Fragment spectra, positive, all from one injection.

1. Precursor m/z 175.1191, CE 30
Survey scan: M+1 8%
175.1191 / 1000 precursor
158.0925 / 188 C6H12N3O2+
157.1080 / 18 C6H13N4O+
151.9377 / 12
130.0976 / 194 C5H12N3O+
116.0707 / 494 C5H10NO2+
115.0861 / 13 C5H11N2O+
112.0868 / 44 C5H10N3+
112.0753 / 8
84.0807 / 18
83.1061 / 8
72.0808 / 51 C4H10N+
70.0653 / 576 C4H8N+
60.0559 / 559
-> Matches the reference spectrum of Arginine. Formula C6H14N4O2, ion [M+H]+, structure NC(N)=NCCCC(N)C(=O)O. Belongs to Organic acids and derivatives / Carboxylic acids and derivatives. Observed at 672 s.

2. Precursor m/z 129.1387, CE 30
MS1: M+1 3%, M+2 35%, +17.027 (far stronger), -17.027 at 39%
129.1387 / 499 precursor
127.0150 / 15
112.1121 / 1000 C7H14N+
111.0917 / 19
84.0808 / 255 C5H10N+
83.0604 / 37
72.0811 / 31
61.0110 / 118
58.0655 / 130 C3H8N+
57.0449 / 27
-> The ion is C7H17N2+. Class: Organonitrogen compounds. (p = 1.00). Observed at 675 s.

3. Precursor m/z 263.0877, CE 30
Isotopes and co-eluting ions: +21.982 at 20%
263.0879 / 75 precursor
235.0925 / 51 C8H15N2O6+
217.0832 / 37
216.9922 / 44
130.0500 / 1000 C5H8NO3+
102.0551 / 50 C4H8NO2+
56.0497 / 34
-> C9H15N2O7+; most likely C9H14N2O7 as [M+H]+. No structure assigned. Class: Carboxylic acids and derivatives. (p = 0.98). Observed at 672 s.
Possible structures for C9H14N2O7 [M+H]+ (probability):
0.21 O=CN(CCN(CC(=O)O)CC(=O)O)CC(=O)O (in silico)
0.79 none of these

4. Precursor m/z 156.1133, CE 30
156.1134 / 154 precursor
112.0759 / 29
111.0918 / 794 C6H11N2+
110.0714 / 1000 C5H8N3+
95.0603 / 55 C5H7N2+
84.0809 / 119 C5H10N+
83.0854 / 27
69.0702 / 11
56.9039 / 12
-> The ion is C7H14N3O+. (p = 0.97). Observed at 676 s.

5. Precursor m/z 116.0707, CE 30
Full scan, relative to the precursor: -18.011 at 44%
116.0702 / 262 precursor
98.0961 / 51
70.0653 / 1000 C4H8N+
-> The ion is C5H10NO2+. Class: Carboxylic acids and derivatives. Possibly formed in the source. (p = 1.00). Observed at 672 s.

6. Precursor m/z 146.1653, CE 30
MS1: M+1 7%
146.1652 / 118 precursor
129.1385 / 125 C7H17N2+
112.1123 / 197
103.1156 / 33
87.0266 / 43
84.0810 / 41
82.0653 / 41
75.0918 / 37 C3H11N2+
72.0809 / 1000 C4H10N+
61.0110 / 51
58.0655 / 37 C3H8N+
55.0545 / 34 C4H7+
-> C7H19N3, seen as [M+H]+. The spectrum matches spermidine, NCCCCNCCCN (MSI level 2). Class: Organic nitrogen compounds > Organonitrogen compounds. Observed at 677 s.

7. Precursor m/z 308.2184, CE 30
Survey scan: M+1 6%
308.2181 / 1000 precursor
290.2061 / 145
272.1956 / 170
239.1613 / 50 C9H23N2O5+
234.1328 / 132 C10H20NO5+
233.0545 / 34
221.1482 / 55
216.1230 / 213 C10H18NO4+
198.1123 / 32 C10H16NO3+
190.0745 / 33
185.1282 / 47
179.0477 / 52
129.1388 / 315 C7H17N2+
112.1122 / 253 C7H14N+
98.0965 / 47 C6H12N+
89.1001 / 28
84.0807 / 182 C5H10N+
76.0215 / 61
72.0807 / 209 C4H10N+
-> C13H30N3O5+; most likely C13H29N3O5 as [M+H]+. No structure assigned. Class: Organooxygen compounds. (p = 0.91). Observed at 675 s.

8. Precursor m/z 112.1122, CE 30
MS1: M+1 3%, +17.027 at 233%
112.1121 / 1000 precursor
95.0606 / 20
84.0809 / 333 C5H10N+
70.0652 / 96 C4H8N+
-> The ion is C7H14N+. (p = 1.00). Observed at 674 s.

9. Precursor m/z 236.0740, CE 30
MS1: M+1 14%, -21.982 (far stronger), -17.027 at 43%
219.0471 / 1000 C12H11O2S+
141.0005 / 314 C6H5O2S+
127.9296 / 47
95.0490 / 100 C6H7O+
-> Diphenylsulfone, O=S(=O)(c1ccccc1)c1ccccc1; C12H10O2S, [M+NH4]+. No standard was run. Class: Benzene and substituted derivatives. (p = 0.95). Observed at 675 s.
Possible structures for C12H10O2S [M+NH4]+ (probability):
0.95 Diphenylsulfone, O=S(=O)(c1ccccc1)c1ccccc1
0.05 none of these

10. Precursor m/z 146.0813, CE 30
129.1387 / 117
112.1123 / 223
101.0421 / 44
87.0264 / 23
84.0806 / 32
82.0651 / 29
79.9938 / 21
75.0919 / 42
72.0809 / 1000 C4H10N+
61.0108 / 22
58.0654 / 36
55.0547 / 53 C4H7+
-> C6H12NO3+; most likely C6H11NO3 as [M+H]+. No structure assigned. Class: Carboxylic acids and derivatives. (p = 0.97). Observed at 675 s.

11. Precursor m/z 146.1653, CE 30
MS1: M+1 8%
146.1650 / 46 precursor
129.1388 / 149 C7H17N2+
112.1122 / 191
101.0426 / 54
98.0604 / 43
87.0267 / 37
82.0649 / 32
75.0915 / 42 C3H11N2+
72.0809 / 1000 C4H10N+
61.0111 / 32
58.0654 / 51 C3H8N+
55.0546 / 69 C4H7+
50.9796 / 24
-> Level 2: spermidine | C7H19N3 | [M+H]+ | NCCCCNCCCN. Class: Organonitrogen compounds. Observed at 674 s.

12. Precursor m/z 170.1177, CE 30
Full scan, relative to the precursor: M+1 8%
170.1173 / 689 precursor
153.0905 / 127 C9H13O2+
152.1077 / 108 C9H14NO+
142.1228 / 431 C8H16NO+
141.0010 / 64
135.0806 / 362 C9H11O+
125.1065 / 120
125.0965 / 955 C8H13O+
124.1123 / 376 C8H14N+
124.0871 / 87
109.1014 / 88 C8H13+
107.0856 / 739 C8H11+
97.1014 / 1000 C7H13+
95.0493 / 132 C6H7O+
93.0700 / 97 C7H9+
92.0498 / 61 C6H6N+
86.0600 / 105 C4H8NO+
83.0856 / 556 C6H11+
79.0543 / 134 C6H7+
67.0544 / 114 C5H7+
55.0544 / 248 C4H7+
53.0390 / 66 C4H5+
-> The ion is C9H16NO2+. (p = 1.00). Observed at 677 s.
Possible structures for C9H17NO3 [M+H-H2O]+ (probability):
0.10 9-amino-9-oxononanoic acid, NC(=O)CCCCCCCC(=O)O
0.90 none of these

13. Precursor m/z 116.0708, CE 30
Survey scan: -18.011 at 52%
116.0707 / 269 precursor
71.0495 / 56 C4H7O+
70.0653 / 1000 C4H8N+
69.0571 / 51
-> The ion is C5H10NO2+. Class: Carboxylic acids and derivatives. Possibly formed in the source. (p = 1.00). Observed at 676 s.

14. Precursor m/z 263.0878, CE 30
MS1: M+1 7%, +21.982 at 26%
263.0876 / 70 precursor
235.0931 / 42 C8H15N2O6+
217.0819 / 24
216.9925 / 70
160.0606 / 20
130.0500 / 1000 C5H8NO3+
102.0551 / 59 C4H8NO2+
56.0498 / 32
-> C9H15N2O7+; most likely C9H14N2O7 as [M+H]+. No structure assigned. Class: Carboxylic acids and derivatives. (p = 0.98). Observed at 676 s.
Possible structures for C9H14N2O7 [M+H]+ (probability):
0.21 O=CN(CCN(CC(=O)O)CC(=O)O)CC(=O)O (in silico)
0.79 none of these

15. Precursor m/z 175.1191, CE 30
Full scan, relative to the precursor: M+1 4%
175.1191 / 1000 precursor
158.0924 / 177 C6H12N3O2+
157.1086 / 37 C6H13N4O+
151.9371 / 10
130.0974 / 176 C5H12N3O+
130.0872 / 25
130.0652 / 11
129.0181 / 12
116.0707 / 511 C5H10NO2+
114.1025 / 11 C5H12N3+
112.0869 / 51 C5H10N3+
90.9698 / 8
84.0805 / 11
72.0808 / 42 C4H10N+
70.0653 / 511 C4H8N+
60.0559 / 512
-> Neutral formula C6H14N4O2 ([M+H]+); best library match Arginine, SMILES NC(N)=NCCCC(N)C(=O)O. Belongs to Organic acids and derivatives > Carboxylic acids and derivatives. Observed at 675 s.

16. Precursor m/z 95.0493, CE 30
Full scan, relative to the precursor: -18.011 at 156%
95.0493 / 1000 precursor
67.0542 / 30 C5H7+
53.0389 / 41 C4H5+
-> The ion is C6H7O+. Possibly formed in the source. (p = 1.00). Observed at 676 s.

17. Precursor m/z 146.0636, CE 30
146.0638 / 46 precursor
129.1386 / 94
112.1121 / 258
101.0422 / 30
98.0598 / 24
87.0267 / 24
82.0651 / 38
75.0919 / 46
72.0809 / 1000 C4H10N+
63.0796 / 22
61.0108 / 77 C2H5S+
58.0654 / 83 C3H8N+
55.0546 / 83 C4H7+
-> C6H12NOS+; most likely C6H11NOS as [M+H]+. No structure assigned. (p = 0.90). Observed at 676 s.
Possible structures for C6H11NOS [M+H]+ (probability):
0.12 2-propan-2-yl-1,3-thiazolidin-4-one, CC(C)C1NC(=O)CS1
0.05 6,6-dimethylthiomorpholin-3-one, CC1(C)CNC(=O)CS1
0.04 2-propyl-1,3-thiazolidin-4-one, CCCC1NC(=O)CS1
0.79 none of these

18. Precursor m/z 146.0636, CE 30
146.0628 / 67 precursor
129.1387 / 126
112.1123 / 288
101.0420 / 18
98.0600 / 37
87.0265 / 28
84.0810 / 21
82.0652 / 32
79.0422 / 14
75.0918 / 59
72.0809 / 1000 C4H10N+
61.0108 / 56 C2H5S+
60.9878 / 17
58.0655 / 23
55.0546 / 36
-> C6H12NOS+; most likely C6H11NOS as [M+H]+. No structure assigned. (p = 0.91). Observed at 673 s.
Possible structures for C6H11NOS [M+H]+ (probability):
0.12 2-propan-2-yl-1,3-thiazolidin-4-one, CC(C)C1NC(=O)CS1
0.05 6,6-dimethylthiomorpholin-3-one, CC1(C)CNC(=O)CS1
0.04 2-propyl-1,3-thiazolidin-4-one, CCCC1NC(=O)CS1
0.79 none of these

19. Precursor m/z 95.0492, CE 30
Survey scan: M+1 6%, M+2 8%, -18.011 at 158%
95.0492 / 1000 precursor
77.0384 / 32 C6H5+
68.0498 / 32
58.0498 / 30
56.0146 / 29
53.0391 / 89 C4H5+
-> The ion is C6H7O+. (p = 0.97). Observed at 673 s.
Possible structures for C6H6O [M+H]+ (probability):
0.07 hexa-1,5-dien-3-yn-2-ol, C=CC#CC(=C)O
0.07 bicyclo[2.2.0]hex-5-en-2-one, O=C1CC2C=CC12
0.07 2-ethenylcyclobut-2-en-1-one, C=CC1=CCC1=O
0.79 none of these

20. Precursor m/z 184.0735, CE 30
184.0735 / 1000 precursor
178.9971 / 10
160.9873 / 12
155.9816 / 16
139.1232 / 12
137.9710 / 75
125.0000 / 229 C2H6O4P+
119.9607 / 61
114.9666 / 9
113.9640 / 9
104.1064 / 7
101.9501 / 103
86.0965 / 353 C5H12N+
71.0730 / 8
60.0810 / 82 C3H10N+ protonated trimethylamine
-> Phosphocholine, C[N+](C)(C)CCOP(=O)([O-])O; C5H15NO4P, [M]+. No standard was run. (p = 0.98). Observed at 674 s.
Possible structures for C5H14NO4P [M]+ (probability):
0.98 Phosphocholine, C[N+](C)(C)CCOP(=O)([O-])O
0.02 none of these

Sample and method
Organism or sample type: Arabidopsis thaliana
Acquired on: Thermo Q Exactive HF hybrid Orbitrap
Material: plant tissue
Method: HILIC amide, positive mode
Title: Arabidopsis Nit1 knockout metabolomics
